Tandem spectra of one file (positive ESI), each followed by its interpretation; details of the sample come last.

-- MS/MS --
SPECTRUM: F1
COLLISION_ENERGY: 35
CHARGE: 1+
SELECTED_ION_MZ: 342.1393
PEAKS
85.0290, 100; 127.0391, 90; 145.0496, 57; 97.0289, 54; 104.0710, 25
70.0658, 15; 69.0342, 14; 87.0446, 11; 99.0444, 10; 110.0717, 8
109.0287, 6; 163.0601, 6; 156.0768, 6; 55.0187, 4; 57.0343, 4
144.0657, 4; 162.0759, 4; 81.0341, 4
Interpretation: Main product ions: 145.0496 C6H9O4+, 127.0391 C6H7O3+, 97.0289 C5H5O2+, 87.0446 C4H7O2+, 85.0290 C4H5O2+, 69.0342 C4H5O+. Ion formula C12H24NO10+; adduct and structure open. RT = 9.9 min

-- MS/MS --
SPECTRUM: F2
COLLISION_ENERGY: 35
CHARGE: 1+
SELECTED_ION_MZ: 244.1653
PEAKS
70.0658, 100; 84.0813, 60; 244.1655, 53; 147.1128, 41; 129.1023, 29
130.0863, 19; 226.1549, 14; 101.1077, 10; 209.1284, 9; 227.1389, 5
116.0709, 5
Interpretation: Main product ions: 147.1128 C6H15N2O2+, 129.1023 C6H13N2O+, 84.0813 C5H10N+, 70.0658 C4H8N+. Ion formula C11H22N3O3+; adduct and structure open. Class: Carboxylic acids and derivatives. RT = 9.9 min

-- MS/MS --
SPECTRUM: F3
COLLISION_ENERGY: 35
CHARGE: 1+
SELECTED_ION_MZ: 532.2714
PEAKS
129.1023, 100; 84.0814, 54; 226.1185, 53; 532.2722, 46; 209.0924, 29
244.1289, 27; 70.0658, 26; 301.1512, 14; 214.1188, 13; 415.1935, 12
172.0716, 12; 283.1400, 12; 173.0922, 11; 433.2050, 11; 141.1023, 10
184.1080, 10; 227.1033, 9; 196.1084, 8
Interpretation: Fragment formulas: 129.1023 C6H13N2O+, 84.0814 C5H10N+. C21H38N7O9+; most likely C21H37N7O9 as [M+H]+. No structure assigned. RT = 9.9 min.
Chance of each structure for C21H37N7O9 [M+H]+: CC(C)C(NC(=O)C(CC(N)=O)NC(=O)CNC(=O)C(CCCCN)NC(=O)C(N)CC(=O)O)C(=O)O (in silico), p=14%; other, p=86%

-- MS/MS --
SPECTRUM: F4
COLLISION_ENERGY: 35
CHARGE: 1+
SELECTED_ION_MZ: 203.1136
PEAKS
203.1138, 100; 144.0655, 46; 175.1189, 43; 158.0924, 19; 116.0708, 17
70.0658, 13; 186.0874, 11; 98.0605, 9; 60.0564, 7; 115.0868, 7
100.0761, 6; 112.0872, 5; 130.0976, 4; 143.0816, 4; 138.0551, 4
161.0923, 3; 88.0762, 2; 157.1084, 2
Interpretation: Fragment formulas: 175.1189 C6H15N4O2+, 144.0655 C6H10NO3+. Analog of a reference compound (CCC(=O)NC(CCCN=C(N)N)C(=O)O); mass difference -28.0313, -C2H4. 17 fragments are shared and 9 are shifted. So [M+H]+ of C7H14N4O3. RT = 9.9 min

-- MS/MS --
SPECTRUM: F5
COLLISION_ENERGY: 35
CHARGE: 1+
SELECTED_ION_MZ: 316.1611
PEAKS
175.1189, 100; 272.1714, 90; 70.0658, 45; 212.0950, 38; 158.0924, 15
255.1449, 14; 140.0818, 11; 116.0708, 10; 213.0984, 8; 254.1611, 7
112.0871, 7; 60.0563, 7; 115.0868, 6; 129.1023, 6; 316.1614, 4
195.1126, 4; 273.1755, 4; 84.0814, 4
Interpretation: Assigned ions: 272.1714 C11H22N5O3+, 175.1189 C6H15N4O2+, 70.0658 C4H8N+. C12H22N5O5+; most likely C12H21N5O5 as [M+H]+. No structure assigned. Class: Carboxylic acids and derivatives. RT = 10.0 min.
Chance of each structure for C12H21N5O5 [M+H]+: NC(N)=NCCCC(NC(=O)C1CCCN1C(=O)O)C(=O)O (in silico), p=15%; other, p=85%

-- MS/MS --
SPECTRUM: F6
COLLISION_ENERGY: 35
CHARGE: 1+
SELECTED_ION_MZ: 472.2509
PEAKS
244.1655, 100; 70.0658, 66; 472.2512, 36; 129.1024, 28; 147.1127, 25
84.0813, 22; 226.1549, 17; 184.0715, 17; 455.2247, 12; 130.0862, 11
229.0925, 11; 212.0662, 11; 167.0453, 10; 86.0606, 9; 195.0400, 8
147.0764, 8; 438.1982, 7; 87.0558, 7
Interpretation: C19H34N7O7+; most likely C19H33N7O7 as [M+H]+. No structure assigned. Class: Polypeptides. RT = 10.0 min.
Chance of each structure for C19H33N7O7 [M+H]+: NCCCCC(NC(=O)C1CCCN1C(=O)C(CC(N)=O)NC(=O)C(N)CC(N)=O)C(=O)O (in silico), p=19%; other, p=81%

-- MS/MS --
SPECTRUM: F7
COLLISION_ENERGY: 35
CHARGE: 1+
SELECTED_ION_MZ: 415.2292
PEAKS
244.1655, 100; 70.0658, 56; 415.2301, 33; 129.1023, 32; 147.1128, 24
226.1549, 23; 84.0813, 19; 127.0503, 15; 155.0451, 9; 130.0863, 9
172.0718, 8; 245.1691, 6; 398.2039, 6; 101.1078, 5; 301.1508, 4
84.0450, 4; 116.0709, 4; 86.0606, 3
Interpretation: Main product ions: 244.1655 C11H22N3O3+, 70.0658 C4H8N+. C17H31N6O6+; most likely C17H30N6O6 as [M+H]+. No structure assigned. RT = 10.0 min.
Chance of each structure for C17H30N6O6 [M+H]+: NCCCCC(NC(=O)C1CCCN1C(=O)C(CC(N)=O)NC(=O)CN)C(=O)O (in silico), p=11%; other, p=89%

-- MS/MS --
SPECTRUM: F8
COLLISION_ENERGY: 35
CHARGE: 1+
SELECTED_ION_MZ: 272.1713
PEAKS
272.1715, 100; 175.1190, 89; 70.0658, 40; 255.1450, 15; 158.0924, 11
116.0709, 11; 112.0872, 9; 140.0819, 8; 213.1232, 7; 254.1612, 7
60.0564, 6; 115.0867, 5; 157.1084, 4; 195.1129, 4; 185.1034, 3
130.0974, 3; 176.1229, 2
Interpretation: Fragment formulas: 255.1450 C11H19N4O3+, 175.1190 C6H15N4O2+, 158.0924 C6H12N3O2+, 70.0658 C4H8N+. [M+H]+ of C11H21N5O3. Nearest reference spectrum Prolylarginine, N=C(N)NCCCC(NC(=O)C1CCCN1)C(=O)O; the fit is partial, so an isomer is as likely. Co-elutes with F5, which gives this ion as a fragment: possibly formed in the source. RT = 10.0 min

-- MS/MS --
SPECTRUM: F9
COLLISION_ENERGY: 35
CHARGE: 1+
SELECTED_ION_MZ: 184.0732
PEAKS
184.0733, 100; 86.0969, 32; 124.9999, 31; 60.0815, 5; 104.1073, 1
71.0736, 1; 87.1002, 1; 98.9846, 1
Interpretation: Main product ions: 124.9999 C2H6O4P+, 86.0969 C5H12N+, 60.0815 C3H10N+. Ion formula C5H15NO4P+; adduct and structure open. RT = 10.1 min

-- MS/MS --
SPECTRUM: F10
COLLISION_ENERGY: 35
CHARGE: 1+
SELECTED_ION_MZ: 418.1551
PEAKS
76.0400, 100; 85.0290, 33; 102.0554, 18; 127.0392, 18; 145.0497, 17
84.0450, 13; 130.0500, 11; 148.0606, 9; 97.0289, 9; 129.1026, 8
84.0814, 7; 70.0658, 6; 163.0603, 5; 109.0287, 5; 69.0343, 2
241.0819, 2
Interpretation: Fragments: 145.0497 C6H9O4+, 127.0392 C6H7O3+, 97.0289 C5H5O2+, 85.0290 C4H5O2+. Best ion formula, uncertain: C14H28NO13+. RT = 10.1 min

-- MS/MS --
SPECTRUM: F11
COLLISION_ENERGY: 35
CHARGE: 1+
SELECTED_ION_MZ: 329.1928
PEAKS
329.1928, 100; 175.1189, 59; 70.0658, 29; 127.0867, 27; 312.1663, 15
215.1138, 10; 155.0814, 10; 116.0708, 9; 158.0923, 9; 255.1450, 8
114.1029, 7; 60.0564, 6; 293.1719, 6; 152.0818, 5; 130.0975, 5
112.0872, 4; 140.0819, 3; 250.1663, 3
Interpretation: Peaks explained: 175.1189 C6H15N4O2+, 127.0867 C6H11N2O+, 70.0658 C4H8N+. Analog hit: a known compound | CCC(C)C(N)C(=O)N1CCCC1C(=O)NC(CCCN=C(N)N)C(=O)O | [M+H]+ | delta -56.0626 | -C4H8. 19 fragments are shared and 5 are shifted. That gives C13H24N6O4 ([M+H]+). The link is tentative. RT = 10.1 min

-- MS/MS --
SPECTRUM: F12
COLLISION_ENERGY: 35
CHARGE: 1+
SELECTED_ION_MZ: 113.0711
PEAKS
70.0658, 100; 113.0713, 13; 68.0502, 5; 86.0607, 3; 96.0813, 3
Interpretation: Fragment formulas: 70.0658 C4H8N+, 68.0502 C4H6N+. Ion formula C5H9N2O+; adduct and structure open. May be an in-source fragment. RT = 10.2 min

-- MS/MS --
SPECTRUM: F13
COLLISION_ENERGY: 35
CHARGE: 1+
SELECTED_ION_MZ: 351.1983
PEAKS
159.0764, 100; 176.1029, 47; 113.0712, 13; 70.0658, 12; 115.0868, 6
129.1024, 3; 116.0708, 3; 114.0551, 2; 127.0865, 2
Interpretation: Assigned ions: 176.1029 C6H14N3O3+, 159.0764 C6H11N2O3+, 113.0712 C5H9N2O+, 70.0658 C4H8N+. Ion formula C12H27N6O6+; adduct and structure open. RT = 10.2 min.
Chance of each structure for C6H13N3O3 [2M+H]+: Citrulline, NC(=O)NCCCC(N)C(=O)O, p=30%; other, p=70%

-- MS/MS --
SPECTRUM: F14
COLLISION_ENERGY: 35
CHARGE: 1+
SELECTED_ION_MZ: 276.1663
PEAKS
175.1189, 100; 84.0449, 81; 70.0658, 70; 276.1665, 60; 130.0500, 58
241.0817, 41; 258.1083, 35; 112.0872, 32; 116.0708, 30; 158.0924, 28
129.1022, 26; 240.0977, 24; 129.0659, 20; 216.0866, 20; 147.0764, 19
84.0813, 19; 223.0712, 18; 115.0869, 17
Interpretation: Fragment formulas: 175.1189 C6H15N4O2+, 84.0449 C4H6NO+. C10H22N5O4+; most likely C10H21N5O4 as [M+H]+. No structure assigned. RT = 10.2 min.
Chance of each structure for C10H21N5O4 [M+H]+: Arginylthreonine, CC(O)C(NC(=O)C(N)CCCNC(=N)N)C(=O)O, p=23%; CC(O)C(N)C(=O)NC(CCCN=C(N)N)C(=O)O, p=18%; other, p=59%

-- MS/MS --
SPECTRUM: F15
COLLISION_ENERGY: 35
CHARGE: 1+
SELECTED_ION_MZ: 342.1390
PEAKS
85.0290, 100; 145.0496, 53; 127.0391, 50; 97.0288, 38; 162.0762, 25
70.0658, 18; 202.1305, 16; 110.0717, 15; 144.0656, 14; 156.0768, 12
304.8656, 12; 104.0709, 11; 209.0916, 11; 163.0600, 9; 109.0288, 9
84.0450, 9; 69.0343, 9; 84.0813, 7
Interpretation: Peaks explained: 145.0496 C6H9O4+, 127.0391 C6H7O3+, 85.0290 C4H5O2+. Ion formula C12H24NO10+; adduct and structure open. RT = 10.2 min

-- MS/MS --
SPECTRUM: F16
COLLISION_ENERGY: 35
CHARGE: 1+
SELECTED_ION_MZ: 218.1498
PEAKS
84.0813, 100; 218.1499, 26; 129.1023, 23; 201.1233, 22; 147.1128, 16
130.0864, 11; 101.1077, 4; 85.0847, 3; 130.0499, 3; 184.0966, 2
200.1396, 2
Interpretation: Fragment formulas: 201.1233 C9H17N2O3+, 147.1128 C6H15N2O2+, 130.0864 C6H12NO2+, 129.1023 C6H13N2O+, 84.0813 C5H10N+. Ion formula C9H20N3O3+; adduct and structure open. Class: Carboxylic acids and derivatives. RT = 10.3 min

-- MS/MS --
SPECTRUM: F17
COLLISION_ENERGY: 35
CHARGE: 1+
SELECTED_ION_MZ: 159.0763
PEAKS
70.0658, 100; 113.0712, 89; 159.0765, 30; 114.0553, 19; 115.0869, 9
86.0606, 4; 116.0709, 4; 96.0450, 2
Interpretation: Assigned ions: 115.0869 C5H11N2O+, 114.0553 C5H8NO2+, 113.0712 C5H9N2O+, 86.0606 C4H8NO+, 70.0658 C4H8N+. Ion formula C6H11N2O3+; adduct and structure open. RT = 10.3 min

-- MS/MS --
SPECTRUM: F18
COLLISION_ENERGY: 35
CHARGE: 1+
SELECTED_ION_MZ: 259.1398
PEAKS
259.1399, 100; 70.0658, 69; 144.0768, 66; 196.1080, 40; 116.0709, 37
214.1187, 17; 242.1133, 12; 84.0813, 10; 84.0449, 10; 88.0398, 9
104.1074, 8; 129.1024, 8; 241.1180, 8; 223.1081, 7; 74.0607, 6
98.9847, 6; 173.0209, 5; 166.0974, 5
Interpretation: Ion formula C10H19N4O4+; adduct and structure open. RT = 10.3 min

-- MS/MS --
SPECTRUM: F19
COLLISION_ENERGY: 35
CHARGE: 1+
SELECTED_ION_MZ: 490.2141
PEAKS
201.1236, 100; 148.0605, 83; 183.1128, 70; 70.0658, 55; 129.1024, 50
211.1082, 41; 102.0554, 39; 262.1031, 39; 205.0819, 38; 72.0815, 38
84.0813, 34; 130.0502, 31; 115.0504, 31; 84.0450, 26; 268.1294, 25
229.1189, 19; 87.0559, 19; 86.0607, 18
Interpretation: Fragments: 211.1082 C10H15N2O3+, 201.1236 C9H17N2O3+, 183.1128 C9H15N2O2+, 148.0605 C5H10NO4+, 129.1024 C6H13N2O+, 70.0658 C4H8N+. C19H32N5O10+; most likely C19H31N5O10 as [M+H]+. No structure assigned. RT = 10.3 min.
Chance of each structure for C19H31N5O10 [M+H]+: CC(C)C(NC(=O)C(N)CCC(=O)O)C(=O)NCC(=O)NCC(=O)NC(CCC(=O)O)C(=O)O (in silico), p=18%; other, p=82%

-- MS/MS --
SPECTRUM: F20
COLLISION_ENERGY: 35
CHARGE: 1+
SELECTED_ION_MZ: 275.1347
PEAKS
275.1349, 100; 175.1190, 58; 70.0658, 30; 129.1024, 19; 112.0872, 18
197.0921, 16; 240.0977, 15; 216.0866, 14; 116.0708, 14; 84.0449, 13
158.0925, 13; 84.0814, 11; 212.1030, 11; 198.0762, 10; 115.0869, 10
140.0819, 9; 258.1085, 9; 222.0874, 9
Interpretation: Main product ions: 175.1190 C6H15N4O2+, 70.0658 C4H8N+. C10H18N4O5, [M+H]+: 5-carbamimidamido-2-(3-carboxypropanoylamino)pentanoic acid or an isomer (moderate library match). N=C(N)NCCCC(NC(=O)CCC(=O)O)C(=O)O. RT = 10.3 min

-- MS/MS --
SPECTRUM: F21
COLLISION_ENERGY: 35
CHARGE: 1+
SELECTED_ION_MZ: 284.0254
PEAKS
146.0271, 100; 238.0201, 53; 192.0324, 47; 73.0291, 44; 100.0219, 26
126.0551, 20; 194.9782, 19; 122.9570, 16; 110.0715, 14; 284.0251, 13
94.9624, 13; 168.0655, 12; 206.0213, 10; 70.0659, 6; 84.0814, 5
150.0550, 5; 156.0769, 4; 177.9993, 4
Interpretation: Assigned ions: 238.0201 C7H12NO4S2+, 192.0324 C6H10NO4S+, 146.0271 C5H8NO2S+. C8H14NO6S2+; most likely C8H13NO6S2 as [M+H]+. No structure assigned. RT = 10.4 min.
Chance of each structure for C8H13NO6S2 [M+H]+: CC(NC(CSSCC(=O)O)C(=O)O)C(=O)O (in silico), p=18%; other, p=82%

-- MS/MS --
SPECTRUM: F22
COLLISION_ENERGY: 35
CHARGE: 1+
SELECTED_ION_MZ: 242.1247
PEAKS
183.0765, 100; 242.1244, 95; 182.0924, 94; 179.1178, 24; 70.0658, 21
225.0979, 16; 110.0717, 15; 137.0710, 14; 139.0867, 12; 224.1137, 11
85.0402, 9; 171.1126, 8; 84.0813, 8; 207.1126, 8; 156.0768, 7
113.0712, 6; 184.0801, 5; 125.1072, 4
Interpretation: Fragments: 183.0765 C8H11N2O3+, 182.0924 C8H12N3O2+. C9H16N5O3+; most likely C9H15N5O3 as [M+H]+. No structure assigned. RT = 10.4 min

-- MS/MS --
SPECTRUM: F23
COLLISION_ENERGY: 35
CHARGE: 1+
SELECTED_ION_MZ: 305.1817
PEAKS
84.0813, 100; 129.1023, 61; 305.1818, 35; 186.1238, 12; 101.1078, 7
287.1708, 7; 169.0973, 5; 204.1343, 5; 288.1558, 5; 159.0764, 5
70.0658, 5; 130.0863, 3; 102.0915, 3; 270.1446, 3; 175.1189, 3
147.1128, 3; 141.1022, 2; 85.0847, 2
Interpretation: Peaks explained: 129.1023 C6H13N2O+, 101.1078 C5H13N2+, 84.0813 C5H10N+. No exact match. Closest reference: Lysyl-serine, NCCCCC(N)C(=O)NC(CO)C(=O)O ([M+H]+ 234.1448), shifted by +71.0371 (+C3H5NO). (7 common, 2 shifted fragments) That gives C12H24N4O5 ([M+H]+). The scaffold is a hypothesis. RT = 10.4 min

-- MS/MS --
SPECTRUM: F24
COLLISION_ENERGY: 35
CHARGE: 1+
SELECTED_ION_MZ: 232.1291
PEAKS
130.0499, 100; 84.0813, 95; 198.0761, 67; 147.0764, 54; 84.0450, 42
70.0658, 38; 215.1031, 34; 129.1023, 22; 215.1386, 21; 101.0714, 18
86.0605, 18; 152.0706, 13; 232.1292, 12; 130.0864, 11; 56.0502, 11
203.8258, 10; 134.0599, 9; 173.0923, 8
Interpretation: Fragments: 147.0764 C5H11N2O3+, 130.0499 C5H8NO3+, 84.0813 C5H10N+, 84.0450 C4H6NO+. C9H18N3O4+; most likely C9H17N3O4 as [M+H]+. No structure assigned. RT = 10.4 min

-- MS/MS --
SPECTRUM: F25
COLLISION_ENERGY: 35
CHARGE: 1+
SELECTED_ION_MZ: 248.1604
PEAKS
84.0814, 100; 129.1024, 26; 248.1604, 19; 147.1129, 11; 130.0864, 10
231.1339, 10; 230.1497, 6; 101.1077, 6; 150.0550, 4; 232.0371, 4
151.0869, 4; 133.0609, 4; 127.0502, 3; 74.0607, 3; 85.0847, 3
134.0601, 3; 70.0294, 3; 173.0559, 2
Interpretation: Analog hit: Lysyl-serine | NCCCCC(N)C(=O)NC(CO)C(=O)O | [M+H]+ | delta +14.0157 | +CH2. 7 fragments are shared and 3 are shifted. So [M+H]+ of C10H21N3O4. Most simply one more CH2 (methylated form or homolog), position undetermined. Treat the relationship as a lead only. RT = 10.5 min

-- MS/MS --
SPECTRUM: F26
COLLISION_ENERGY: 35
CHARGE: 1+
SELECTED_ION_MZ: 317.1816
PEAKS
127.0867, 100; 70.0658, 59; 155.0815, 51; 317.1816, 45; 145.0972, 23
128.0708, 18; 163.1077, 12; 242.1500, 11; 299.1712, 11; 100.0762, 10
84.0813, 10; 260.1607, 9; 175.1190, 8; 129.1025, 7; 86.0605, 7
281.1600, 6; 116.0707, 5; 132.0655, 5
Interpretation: Fragment formulas: 127.0867 C6H11N2O+, 70.0658 C4H8N+. C13H25N4O5+; most likely C13H24N4O5 as [M+H]+. No structure assigned. RT = 10.5 min.
Chance of each structure for C13H24N4O5 [M+H]+: NCC(=O)N1CCCC1C(=O)NC(CCC(O)CN)C(=O)O, p=19%; other, p=81%

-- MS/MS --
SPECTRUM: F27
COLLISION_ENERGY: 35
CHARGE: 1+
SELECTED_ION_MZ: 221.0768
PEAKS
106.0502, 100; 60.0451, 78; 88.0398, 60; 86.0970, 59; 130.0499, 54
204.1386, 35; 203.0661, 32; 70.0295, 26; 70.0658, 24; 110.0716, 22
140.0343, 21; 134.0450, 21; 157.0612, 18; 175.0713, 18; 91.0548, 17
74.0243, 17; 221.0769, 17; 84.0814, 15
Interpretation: Fragments: 106.0502 C3H8NO3+, 60.0451 C2H6NO+. C7H13N2O6+; most likely C7H12N2O6 as [M+H]+. No structure assigned. Class: Carboxylic acids and derivatives. RT = 10.5 min

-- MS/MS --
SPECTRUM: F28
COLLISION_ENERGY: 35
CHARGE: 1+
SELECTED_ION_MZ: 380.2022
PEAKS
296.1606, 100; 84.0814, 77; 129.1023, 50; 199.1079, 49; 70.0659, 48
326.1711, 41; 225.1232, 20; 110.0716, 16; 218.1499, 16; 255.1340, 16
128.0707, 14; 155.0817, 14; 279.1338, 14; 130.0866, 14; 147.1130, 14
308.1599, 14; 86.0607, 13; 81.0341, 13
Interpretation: Fragment formulas: 296.1606 C14H22N3O4+, 129.1023 C6H13N2O+, 84.0814 C5H10N+. C15H30N3O8+; most likely C15H29N3O8 as [M+H]+. No structure assigned. RT = 10.5 min

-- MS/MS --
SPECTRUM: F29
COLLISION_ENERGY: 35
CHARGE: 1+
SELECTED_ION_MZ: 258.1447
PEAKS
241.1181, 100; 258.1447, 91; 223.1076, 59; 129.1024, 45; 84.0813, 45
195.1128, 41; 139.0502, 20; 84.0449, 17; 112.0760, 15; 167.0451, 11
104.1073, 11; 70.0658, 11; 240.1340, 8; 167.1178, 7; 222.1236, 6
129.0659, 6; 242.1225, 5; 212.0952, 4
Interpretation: Main product ions: 241.1181 C11H17N2O4+, 223.1076 C11H15N2O3+. Ion formula C11H20N3O4+; adduct and structure open. RT = 10.5 min

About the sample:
Sample origin: Bacteroides fragilis
Acquired on: Thermo Q-Exactive HF
Material: microbial cells
Treatment: 13C-labelled inulin tracer
Time: 24 h
Strain: ATCC 25285
Method: HILIC-HRMS
This injection: sample source: Bacteroides fragilis cells
Dataset: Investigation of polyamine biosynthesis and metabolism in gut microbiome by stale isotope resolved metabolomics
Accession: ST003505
